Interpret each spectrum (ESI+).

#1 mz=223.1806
strong (>30%): 223.181 [precursor]
medium (5-30%): 151.087 [C8H11N2O+ (loss of C5H12)] 194.141 [C11H18N2O+•]
weak (<5%): 93.070 [C7H9+] 94.029 [C5H4NO+] 137.095 139.123 [C8H15N2+ (loss of C5H8O)] 155.975 165.103 [C9H13N2O+ (loss of C4H10)] 177.957 195.113 195.148 200.972 205.171 [C13H21N2+ (loss of H2O)]
Likely formula C13H22N2O ([M+H]+, ion C13H23N2O+). RT 4.0 min.
Structure candidates for C13H22N2O [M+H]+, most likely first: CCC(C)c1ncc(CC(C)C)nc1OC 0.18; 2,5-di(butan-2-yl)-3-methoxypyrazine, CCC(C)c1cnc(C(C)CC)c(OC)n1 0.04; none of these 0.78

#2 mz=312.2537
strong (>30%): 74.097 [C4H12N+] 86.097 [C5H12N+] 132.102 [C6H14NO2+]
medium (5-30%): 117.939 156.012 156.077 157.080 172.076 199.086 199.916 200.070 243.240 246.105 267.150
Likely formula C18H33NO3 ([M+H]+, ion C18H34NO3+). RT 4.0 min.

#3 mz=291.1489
strong (>30%): 185.108 [C12H13N2+] 213.102 [C13H13N2O+ (loss of C6H6)] 291.149 [precursor]
medium (5-30%): 117.070 [C9H9+] 144.081 [C10H10N+]
weak (<5%): 67.060 105.033 [C7H5O+] 123.837 131.085 [C10H11+]
Likely formula C19H18N2O ([M+H]+, ion C19H19N2O+). RT 4.1 min.
Structure candidates for C19H18N2O [M+H]+, most likely first: Sorazinone B, Cc1nc(Cc2ccccc2)c(=O)[nH]c1Cc1ccccc1 0.38; none of these 0.62

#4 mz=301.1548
strong (>30%): 184.076 [C12H10NO+]
medium (5-30%): 170.060 [C11H8NO+]
weak (<5%): 72.081 74.097 142.066 156.080 [C11H10N+]
Formula C17H20N2O3 ([M+H]+), rings plus double bonds: 9. No structure assigned. RT 4.1 min.

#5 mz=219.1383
strong (>30%): 163.076 [C10H11O2+ (loss of C4H8)] 177.091 [C11H13O2+ (loss of C3H6)] 191.143 [C13H19O+ (loss of CO)] 219.138 [precursor]
medium (5-30%): 69.070 [C5H9+] 95.086 [C7H11+] 120.081 135.080 [C9H11O+ (loss of C5H8O)] 137.060 [C8H9O2+ (loss of C6H10)] 149.060 [C9H9O2+ (loss of C5H10)] 149.096 [C10H13O+ (loss of C4H6O)] 164.083 [C10H12O2+•] 173.132 [C13H17+ (loss of CH2O2)] 203.143
Level 4: C14H19O2+. RT 4.1 min.

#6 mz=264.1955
strong (>30%): 121.065 [C8H9O+]
medium (5-30%): 57.071 [C4H9+ from *CCCC] 138.092 [C8H12NO+]
weak (<5%): 91.055 [C7H7+ benzyl/tropylium] 93.070 [C7H9+] 218.096 264.196 [precursor]
Level 2: C16H25NO2 | [M+H]+ | c1cc(CCNC(=O)CCCCCCC)ccc1O. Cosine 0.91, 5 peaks. RT 4.1 min.

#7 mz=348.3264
strong (>30%): 58.066 [C3H8N+] 91.055 [C7H7+] 256.264 [C16H34NO+ (loss of C7H8)] 348.326 [precursor]
weak (<5%): 262.820
Likely formula C23H42NO ([M]+, ion C23H42NO+). RT 4.1 min.
Structure candidates for C23H42NO [M]+, most likely first: C[N+](C)(CCCCCCCCCCCCCCO)Cc1ccccc1 (in silico) 0.18; none of these 0.82

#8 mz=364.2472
strong (>30%): 106.050 [C3H8NO3+] 120.081 [C8H10N+] 166.086 [C9H12NO2+]
medium (5-30%): 60.045 [C2H6NO+] 67.055 [C5H7+] 74.097 [C4H12N+] 81.070 [C6H9+] 91.054 [C7H7+] 107.086 [C8H11+] 121.101 [C9H13+] 136.062 147.117 [C11H15+] 259.206 [C18H27O+] 303.330
Likely formula C21H33NO4 ([M+H]+, ion C21H34NO4+). RT 4.2 min.
Structure candidates for C21H33NO4 [M+H]+, most likely first: 2-(12-hydroxydodecanoylamino)-3-phenylpropanoic acid, O=C(CCCCCCCCCCCO)NC(Cc1ccccc1)C(=O)O 0.08; none of these 0.92

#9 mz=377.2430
strong (>30%): 86.097 [C5H12N+] 120.081 [C8H10N+]
medium (5-30%): 72.081 [C4H10N+] 166.086 [C9H12NO2+] 184.169 [C11H22NO+] 218.153 230.096 248.107 276.102 359.142
weak (<5%): 54.072 99.080 203.087 [C16H11+] 303.323
Likely formula C21H32N2O4 ([M+H]+, ion C21H33N2O4+). Likely class: Carboxylic acids and derivatives. RT 4.2 min.

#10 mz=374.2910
strong (>30%): 74.061 [C3H8NO+] 102.055 [C4H8NO2+] 120.066 [C4H10NO3+]
medium (5-30%): 56.050 [C3H6N+] 74.097 [C4H12N+]
weak (<5%): 74.923 83.086 121.064 191.971 338.270
Likely formula C20H39NO5 ([M+H]+, ion C20H40NO5+). RT 4.3 min.
Structure candidates for C20H39NO5 [M+H]+, most likely first: CC(O)C(NC(=O)CCCCCCCCCCCCCCCO)C(=O)O (in silico) 0.05; CCCCCCC(O)CCCCCCCCC(=O)NC(C(=O)O)C(C)O (in silico) 0.05; CCCCCCCCCCCCCCC(O)C(=O)NC(C(=O)O)C(C)O (in silico) 0.03; none of these 0.87

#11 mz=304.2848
strong (>30%): 256.264 [C16H34NO+ (loss of CH4O2)] 304.285 [precursor]
medium (5-30%): 56.050 [C3H6N+] 57.071 [C4H9+] 58.066 [C3H8N+] 71.086 [C5H11+] 74.061 [C3H8NO+] 88.076 [C4H10NO+] 118.087 [C5H12NO2+] 122.081 [C4H12NO3+]
weak (<5%): 60.045 [C2H6NO+] 85.102 [C6H13+] 86.061 [C4H8NO+] 286.274 [C17H36NO2+ (loss of H2O)]
Ion formula C17H38NO3+; adduct and structure open. Likely class: Organonitrogen compounds. RT 4.5 min.

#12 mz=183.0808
strong (>30%): 74.097 105.034 [C7H5O+ benzoyl]
medium (5-30%): 113.964 183.079 [precursor]
weak (<5%): 57.071 70.066 95.050 127.123 131.975 138.128 155.118
Best structure, with high confidence: Benzophenone, O=C(c1ccccc1)c1ccccc1 (C13H10O, [M+H]+). RT 4.5 min.
Structure candidates for C13H10O [M+H]+, most likely first: Benzophenone, O=C(c1ccccc1)c1ccccc1 0.96; none of these 0.04

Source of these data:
Organism or sample type: Bacillus subtilis
Treatment: sulfadimethoxine
Project: ChemProp2-Xenobiotic Metabolism
Tags: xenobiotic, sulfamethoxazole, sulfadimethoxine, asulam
